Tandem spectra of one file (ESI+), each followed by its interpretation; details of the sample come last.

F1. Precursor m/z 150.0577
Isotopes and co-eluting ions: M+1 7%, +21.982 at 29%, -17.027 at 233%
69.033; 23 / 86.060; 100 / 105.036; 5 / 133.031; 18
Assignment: C5H12NO2S+; most likely C5H11NO2S as [M+H]+. No structure assigned. RT = 251 s CE 35.
Annotated peaks: 133.031 C5H9O2S+ (loss of NH3) | 105.036 C4H9OS+ (loss of CH3NO) | 86.060 C4H8NO+ (loss of CH4OS) | 69.033 C4H5O+ (loss of CH7NOS)
Possible structures for C5H11NO2S [M+H]+ (probability): 0.11 4-methylsulfinylbutanamide, CS(=O)CCCC(N)=O | 0.89 something else

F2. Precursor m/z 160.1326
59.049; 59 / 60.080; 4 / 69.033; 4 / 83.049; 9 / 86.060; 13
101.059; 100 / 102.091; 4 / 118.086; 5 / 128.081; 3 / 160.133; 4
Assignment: The ion is C8H18NO2+. Possibly formed in the source. RT = 252 s CE 35.
Annotated peaks: 160.133 C8H18NO2+ precursor | 118.086 C5H12NO2+ (loss of C3H6) | 102.091 C5H12NO+ (loss of C3H6O) | 101.059 C5H9O2+ (loss of C3H9N) | 86.060 C4H8NO+ (loss of C4H10O) | 83.049 C5H7O+ (loss of C3H11NO) | 60.080 C3H10N+ (loss of C5H8O2) | 59.049 C3H7O+ (loss of C5H11NO)

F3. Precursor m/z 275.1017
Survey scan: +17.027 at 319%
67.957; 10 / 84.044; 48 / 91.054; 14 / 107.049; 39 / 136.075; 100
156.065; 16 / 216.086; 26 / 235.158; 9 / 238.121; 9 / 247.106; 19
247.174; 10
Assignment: Best ion formula, uncertain: C14H15N2O4+. RT = 252 s CE 35.
Annotated peaks: 247.106 C13H15N2O3+ (loss of CO) | 156.065 C7H10NO3+ (loss of C7H5NO) | 136.075 C8H10NO+ (loss of C6H5NO3) | 107.049 C7H7O+ (loss of C7H8N2O3) | 91.054 C7H7+ (loss of C7H8N2O4) | 84.044 C4H6NO+ (loss of C10H9NO3)

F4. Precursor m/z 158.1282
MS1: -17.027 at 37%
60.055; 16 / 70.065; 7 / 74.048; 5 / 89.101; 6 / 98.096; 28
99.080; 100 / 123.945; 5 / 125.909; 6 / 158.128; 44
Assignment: C7H16N3O+; most likely C7H15N3O as [M+H]+. No structure assigned. RT = 253 s CE 35.
Annotated peaks: 158.128 C7H16N3O+ precursor | 99.080 C6H11O+ (loss of CH5N3) | 98.096 C6H12N+ (loss of CH4N2O) | 70.065 C4H8N+ (loss of C3H8N2O)
Possible structures for C7H15N3O [M+H]+ (probability): 0.45 2-(5-oxohexyl)guanidine, CC(=O)CCCCN=C(N)N | 0.55 something else

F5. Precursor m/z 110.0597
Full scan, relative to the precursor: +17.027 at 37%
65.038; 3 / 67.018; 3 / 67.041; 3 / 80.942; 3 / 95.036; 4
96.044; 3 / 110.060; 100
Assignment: C6H8NO+; most likely C6H7NO as [M+H]+. No structure assigned. RT = 255 s CE 35.
Annotated peaks: 110.060 C6H8NO+ precursor | 96.044 C5H6NO+ (loss of CH2) | 95.036 C5H5NO+• | 67.018 C4H3O+ (loss of C2H5N) | 65.038 C5H5+ (loss of CH3NO)
Possible structures for C6H7NO [M+H]+ (probability): 0.30 1-Methyl-2-pyridone, Cn1ccccc1=O | 0.07 4-methyl-1H-pyridin-2-one, Cc1cc[nH]c(=O)c1 | 0.63 something else

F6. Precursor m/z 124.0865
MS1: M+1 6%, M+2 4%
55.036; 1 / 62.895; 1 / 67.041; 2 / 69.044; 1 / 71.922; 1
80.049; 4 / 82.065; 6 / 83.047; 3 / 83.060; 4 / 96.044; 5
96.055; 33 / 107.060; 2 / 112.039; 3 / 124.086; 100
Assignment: The ion is C6H10N3+. RT = 257 s CE 35.
Annotated peaks: 124.086 C6H10N3+ precursor | 107.060 C6H7N2+ (loss of NH3) | 96.055 C4H6N3+ (loss of C2H4) | 83.060 C4H7N2+ (loss of C2H3N) | 82.065 C5H8N+ (loss of CH2N2) | 80.049 C5H6N+ (loss of CH4N2) | 69.044 C3H5N2+ (loss of C3H5N)

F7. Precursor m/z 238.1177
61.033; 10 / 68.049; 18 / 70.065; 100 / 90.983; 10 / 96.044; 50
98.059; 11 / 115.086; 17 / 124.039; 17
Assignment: C11H16N3O3+; most likely C11H15N3O3 as [M+H]+. No structure assigned. Likely class: Carboxylic acids and derivatives. RT = 258 s CE 35.
Annotated peaks: 124.039 C6H6NO2+ (loss of C5H10N2O) | 115.086 C5H11N2O+ (loss of C6H5NO2) | 98.059 C5H8NO+ (loss of C6H8N2O2) | 96.044 C5H6NO+ (loss of C6H10N2O2) | 70.065 C4H8N+ (loss of C7H8N2O3) | 68.049 C4H6N+ (loss of C7H10N2O3)
Possible structures for C11H15N3O3 [M+H]+ (probability): 0.10 Cc1coc(CC(=O)N2CCCC2C(N)=O)n1 | 0.90 something else

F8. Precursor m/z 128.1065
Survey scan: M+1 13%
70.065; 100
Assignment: C7H14NO+; most likely C7H13NO as [M+H]+. No structure assigned. RT = 259 s CE 35.
Annotated peaks: 70.065 C4H8N+ (loss of C3H6O)
Possible structures for C7H13NO [M+H]+ (probability): 0.20 1-[(2R)-Pyrrolidin-2-yl]propan-2-one, CC(=O)CC1CCCN1 | 0.80 something else

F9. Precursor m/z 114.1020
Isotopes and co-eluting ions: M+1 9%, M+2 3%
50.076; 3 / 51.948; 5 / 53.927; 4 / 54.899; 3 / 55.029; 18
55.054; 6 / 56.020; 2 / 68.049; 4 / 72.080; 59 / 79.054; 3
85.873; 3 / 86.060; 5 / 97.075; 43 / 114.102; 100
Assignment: C5H12N3+; most likely C5H11N3 as [M+H]+. No structure assigned. RT = 259 s CE 35.
Annotated peaks: 114.102 C5H12N3+ precursor | 97.075 C5H9N2+ (loss of NH3) | 72.080 C4H10N+ (loss of CH2N2) | 68.049 C4H6N+ (loss of CH6N2) | 55.054 C4H7+ (loss of CH5N3) | 55.029 C2H3N2+ (loss of C3H9N)
Possible structures for C5H11N3 [M+H]+ (probability): 0.05 2-but-3-enylguanidine, C=CCCN=C(N)N | 0.05 pyrrolidine-1-carboximidamide, N=C(N)N1CCCC1 | 0.03 4,5,6,7-tetrahydro-1H-1,3-diazepin-2-amine, NC1=NCCCCN1 | 0.87 something else

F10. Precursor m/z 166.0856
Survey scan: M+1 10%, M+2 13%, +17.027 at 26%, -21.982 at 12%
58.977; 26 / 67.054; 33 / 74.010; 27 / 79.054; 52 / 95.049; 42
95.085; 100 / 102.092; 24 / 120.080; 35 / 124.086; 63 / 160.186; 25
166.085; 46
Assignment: The ion is C9H12NO2+. RT = 259 s CE 35.
Annotated peaks: 166.085 C9H12NO2+ precursor | 120.080 C8H10N+ (loss of CH2O2) | 95.085 C7H11+ (loss of C2HNO2) | 95.049 C6H7O+ (loss of C3H5NO) | 79.054 C6H7+ (loss of C3H5NO2) | 67.054 C5H7+ (loss of C4H5NO2)

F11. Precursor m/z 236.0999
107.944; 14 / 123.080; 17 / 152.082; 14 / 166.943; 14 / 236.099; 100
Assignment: C9H15N3NaO3+; most likely C9H15N3O3 as [M+Na]+. No structure assigned. Likely class: Carboxylic acids and derivatives. Another ion of the same compound would help confirm this. RT = 260 s CE 35.
Annotated peaks: 236.099 C9H15N3NaO3+ precursor | 123.080 C8H11O+ (loss of CH4N3NaO2)

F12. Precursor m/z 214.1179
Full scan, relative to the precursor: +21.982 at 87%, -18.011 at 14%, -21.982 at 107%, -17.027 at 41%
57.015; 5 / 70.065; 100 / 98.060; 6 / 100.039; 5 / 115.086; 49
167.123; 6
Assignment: The ion is C9H16N3O3+. RT = 260 s CE 35.
Annotated peaks: 115.086 C5H11N2O+ (loss of C4H5NO2) | 100.039 C4H6NO2+ (loss of C5H10N2O) | 98.060 C5H8NO+ (loss of C4H8N2O2) | 70.065 C4H8N+ (loss of C5H8N2O3)

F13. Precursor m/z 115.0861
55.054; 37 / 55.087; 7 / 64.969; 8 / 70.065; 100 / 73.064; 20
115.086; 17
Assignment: The ion is C5H11N2O+. Likely class: Carboxylic acids and derivatives. Possibly formed in the source. RT = 260 s CE 35.
Annotated peaks: 115.086 C5H11N2O+ precursor | 73.064 C4H9O+ (loss of CH2N2) | 70.065 C4H8N+ (loss of CH3NO) | 55.054 C4H7+ (loss of CH4N2O)

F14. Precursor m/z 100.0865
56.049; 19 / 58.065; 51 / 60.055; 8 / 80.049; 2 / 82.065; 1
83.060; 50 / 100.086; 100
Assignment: The ion is C4H10N3+. RT = 261 s CE 35.
Annotated peaks: 100.086 C4H10N3+ precursor | 83.060 C4H7N2+ (loss of NH3) | 58.065 C3H8N+ (loss of CH2N2) | 56.049 C3H6N+ (loss of CH4N2)

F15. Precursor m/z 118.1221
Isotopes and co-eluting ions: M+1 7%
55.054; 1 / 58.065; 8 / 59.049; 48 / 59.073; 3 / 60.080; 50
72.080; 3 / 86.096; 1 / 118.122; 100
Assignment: The ion is C6H16NO+. Likely class: Organonitrogen compounds. RT = 262 s CE 35.
Annotated peaks: 118.122 C6H16NO+ precursor | 72.080 C4H10N+ (loss of C2H6O) | 60.080 C3H10N+ (loss of C3H6O) | 59.049 C3H7O+ (loss of C3H9N) | 58.065 C3H8N+ (loss of C3H8O)

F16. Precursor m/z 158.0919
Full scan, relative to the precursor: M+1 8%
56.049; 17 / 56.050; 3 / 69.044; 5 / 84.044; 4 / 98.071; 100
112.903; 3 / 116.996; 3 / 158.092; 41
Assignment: C6H12N3O2+; most likely C6H11N3O2 as [M+H]+. No structure assigned. RT = 263 s CE 35.
Annotated peaks: 158.092 C6H12N3O2+ precursor | 98.071 C4H8N3+ (loss of C2H4O2) | 69.044 C3H5N2+ (loss of C3H7NO2) | 56.049 C3H6N+ (loss of C3H6N2O2)
Possible structures for C6H11N3O2 [M+H]+ (probability): 0.12 methyl 2-amino-1,4,5,6-tetrahydropyrimidine-6-carboxylate, COC(=O)C1CCN=C(N)N1 | 0.07 methyl 2-(2-amino-4,5-dihydroimidazol-1-yl)acetate, COC(=O)CN1CCN=C1N | 0.81 something else

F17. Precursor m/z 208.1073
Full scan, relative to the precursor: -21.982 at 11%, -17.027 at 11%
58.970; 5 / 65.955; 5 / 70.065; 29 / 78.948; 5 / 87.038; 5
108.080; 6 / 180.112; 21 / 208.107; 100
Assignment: The ion is C10H14N3O2+. RT = 265 s CE 35.
Annotated peaks: 208.107 C10H14N3O2+ precursor | 180.112 C9H14N3O+ (loss of CO) | 108.080 C7H10N+ (loss of C3H4N2O2) | 70.065 C4H8N+ (loss of C6H6N2O2)

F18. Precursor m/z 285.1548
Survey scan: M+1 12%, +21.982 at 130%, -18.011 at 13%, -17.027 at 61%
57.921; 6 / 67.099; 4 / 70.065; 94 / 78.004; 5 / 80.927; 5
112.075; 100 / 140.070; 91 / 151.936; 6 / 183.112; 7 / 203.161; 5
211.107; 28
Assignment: C12H21N4O4+; most likely C12H20N4O4 as [M+H]+. No structure assigned. RT = 266 s CE 35.
Annotated peaks: 211.107 C10H15N2O3+ (loss of C2H6N2O) | 183.112 C9H15N2O2+ (loss of C3H6N2O2) | 140.070 C7H10NO2+ (loss of C5H11N3O2) | 112.075 C6H10NO+ (loss of C6H11N3O3) | 70.065 C4H8N+
Possible structures for C12H20N4O4 [M+H]+ (probability): 0.23 CC(=O)N1CCCC1C(=O)NC(C)C(=O)NCC(N)=O (in silico) | 0.77 something else

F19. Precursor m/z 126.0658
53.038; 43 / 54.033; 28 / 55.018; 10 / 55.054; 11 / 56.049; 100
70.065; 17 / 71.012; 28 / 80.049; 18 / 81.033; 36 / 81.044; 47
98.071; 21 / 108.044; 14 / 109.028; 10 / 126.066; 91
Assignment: C5H8N3O+; most likely C5H7N3O as [M+H]+. No structure assigned. RT = 266 s CE 35.
Annotated peaks: 126.066 C5H8N3O+ precursor | 98.071 C4H8N3+ (loss of CO) | 81.044 C4H5N2+ (loss of CH3NO) | 70.065 C4H8N+ (loss of CN2O) | 56.049 C3H6N+ (loss of C2H2N2O) | 55.054 C4H7+ (loss of CHN3O) | 55.018 C3H3O+ (loss of C2H5N3) | 54.033 C3H4N+ (loss of C2H4N2O) | 53.038 C4H5+ (loss of CH3N3O)

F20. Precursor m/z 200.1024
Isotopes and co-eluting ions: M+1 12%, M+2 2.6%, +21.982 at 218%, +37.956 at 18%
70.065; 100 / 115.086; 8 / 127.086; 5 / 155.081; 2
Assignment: C8H14N3O3+; most likely C8H13N3O3 as [M+H]+. No structure assigned. Likely class: Carboxylic acids and derivatives. RT = 268 s CE 35.
Annotated peaks: 127.086 C6H11N2O+ (loss of C2H3NO2) | 115.086 C5H11N2O+ (loss of C3H3NO2) | 70.065 C4H8N+ (loss of C4H6N2O3)
Possible structures for C8H13N3O3 [M+H]+ (probability): 0.42 1-(2-formamidoacetyl)pyrrolidine-2-carboxamide, NC(=O)C1CCCN1C(=O)CNC=O | 0.58 something else

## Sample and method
Source: Homo sapiens
Acquired on: Obitrap ID-X Tribrid
Decomposition stage: Skeletonised
Clinical group: deceased body donor
Time: 834 days post-mortem
Material: tibial bone
Method: HILIC, positive ESI, metabolomics
Study: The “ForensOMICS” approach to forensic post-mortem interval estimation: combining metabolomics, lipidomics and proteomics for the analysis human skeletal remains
